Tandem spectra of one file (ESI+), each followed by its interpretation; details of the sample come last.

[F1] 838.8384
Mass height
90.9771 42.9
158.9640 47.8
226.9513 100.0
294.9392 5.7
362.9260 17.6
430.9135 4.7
Unassigned. Eluted at 0.9 min.

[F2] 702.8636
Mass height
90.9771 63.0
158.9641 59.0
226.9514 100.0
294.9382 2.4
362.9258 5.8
No confident match or formula. Eluted at 0.9 min.

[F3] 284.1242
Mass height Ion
70.0657 2.6 C4H8N+
109.0287 2.3 C6H5O2+ loss of C6H13N3O3
152.0568 13.7
198.0875 10.4 C8H12N3O3+ loss of C4H6O2
210.0878 4.3 C9H12N3O3+ loss of C3H6O2
210.1240 3.5 C10H16N3O2+ loss of C2H2O3
220.1076 2.9
222.0870 3.1
226.0823 2.5 C9H12N3O4+ loss of C3H6O
238.1185 33.7 C11H16N3O3+ loss of CH2O2
256.1292 5.1 C11H18N3O4+ loss of CO
266.1135 4.8 C12H16N3O4+ loss of H2O
269.9780 5.4
284.1240 100.0 C12H18N3O5+ precursor
Composition C12H18N3O5+; not identified further. This ion alone may not settle the call. Confidence 0.96. Eluted at 1.0 min.

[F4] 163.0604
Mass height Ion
53.0393 10.3 C4H5+ loss of C2H6O5
62.0190 15.7
69.0341 86.0 C4H5O+ loss of C2H6O4
71.0496 13.9 C4H7O+ loss of C2H4O4
83.0496 34.3 C5H7O+ loss of CH4O4
84.9602 47.2
85.0288 18.5 C4H5O2+ loss of C2H6O3
99.0445 86.0 C5H7O2+ loss of CH2O2 + H2O
117.0549 19.7 C5H9O3+ loss of CH2O2
121.0650 8.9
127.0391 8.7 C6H7O3+ loss of 2 H2O
145.0498 38.9 C6H9O4+ loss of H2O
149.0449 100.0 C5H9O5+ loss of CH2
163.0612 25.4 C6H11O5+ precursor
Composition C6H11O5+; not identified further. Confidence 0.99. Eluted at 1.0 min.

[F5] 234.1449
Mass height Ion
60.0450 3.5
61.0114 3.8
68.0501 21.8 C4H6N+ loss of C5H14N2O4
84.0813 8.4 C5H10N+ loss of C4H10N2O4
86.0606 65.0 C4H8NO+ loss of C5H12N2O3
114.0553 10.3 C5H8NO2+ loss of C4H12N2O2
128.0714 3.4
131.1183 12.0 C6H15N2O+ loss of C3H5NO3
132.0655 58.8 C5H10NO3+ loss of C4H10N2O
144.1020 50.7 C7H14NO2+ loss of C2H6N2O2
159.1128 25.3 C7H15N2O2+ loss of C2H5NO2
177.1235 100.0 C7H17N2O3+ loss of C2H3NO
224.2475 4.5
234.1457 10.6 C9H20N3O4+ precursor
Composition C9H20N3O4+; not identified further. Class: Carboxylic acids and derivatives. Confidence 0.96. Eluted at 1.0 min.

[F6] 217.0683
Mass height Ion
61.0112 2.9
124.9371 2.5
157.0114 8.6 C4H6NaO5+ loss of C3H8O
162.9928 1.7
167.0315 81.1
185.0417 19.2 C6H10NaO5+ loss of CH4O
198.9749 5.9
199.0580 5.3 C7H12NaO5+ loss of H2O
217.0682 100.0 C7H14NaO6+ precursor
C7H14NaO6+; most likely C7H14O6 as [M+Na]+. No structure assigned. Confidence 0.92. Eluted at 1.0 min.

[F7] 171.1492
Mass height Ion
55.0549 9.5 C4H7+ loss of C5H12N2O
72.0450 91.7 C3H6NO+ loss of C6H13N
72.0811 5.4 C4H10N+ loss of C5H9NO
83.0860 26.7 C6H11+ loss of C3H8N2O
89.0714 100.0 C3H9N2O+ loss of C6H10
171.1491 91.4 C9H19N2O+ precursor
C9H19N2O+; most likely C9H18N2O as [M+H]+. No structure assigned. Confidence 0.90. Eluted at 1.0 min.
Ranked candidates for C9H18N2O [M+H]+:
- 3-Cyclohexyl-1,1-dimethylurea, CN(C)C(=O)NC1CCCCC1 28%
- none of these 72%

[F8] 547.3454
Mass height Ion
72.0814 47.3 C4H10N+
84.0813 25.4 C5H10N+
86.0969 22.0 C5H12N+
128.1071 8.7 C7H14NO+
129.1022 29.5 C6H13N2O+
130.0867 15.8 C6H12NO2+
147.1128 33.6 C6H15N2O2+
173.1285 100.0 C8H17N2O2+
201.1235 71.3 C9H17N2O3+
230.1501 14.9 C10H20N3O3+
248.1603 47.1
300.1914 9.5
347.2294 18.3 C15H31N4O5+
547.3451 36.2 C24H47N6O8+ precursor
C24H47N6O8+; most likely C24H46N6O8 as [M+H]+. No structure assigned. Confidence 0.99. Eluted at 1.0 min.

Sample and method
Source: Desmonostoc sp. PCC 7906
MS platform: Q Exactive HF
Preparation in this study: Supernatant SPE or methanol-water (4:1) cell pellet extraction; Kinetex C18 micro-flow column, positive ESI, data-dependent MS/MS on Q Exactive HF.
Material: cell pellet
Method: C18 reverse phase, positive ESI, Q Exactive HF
Extract: methanol-water (4:1)
Title: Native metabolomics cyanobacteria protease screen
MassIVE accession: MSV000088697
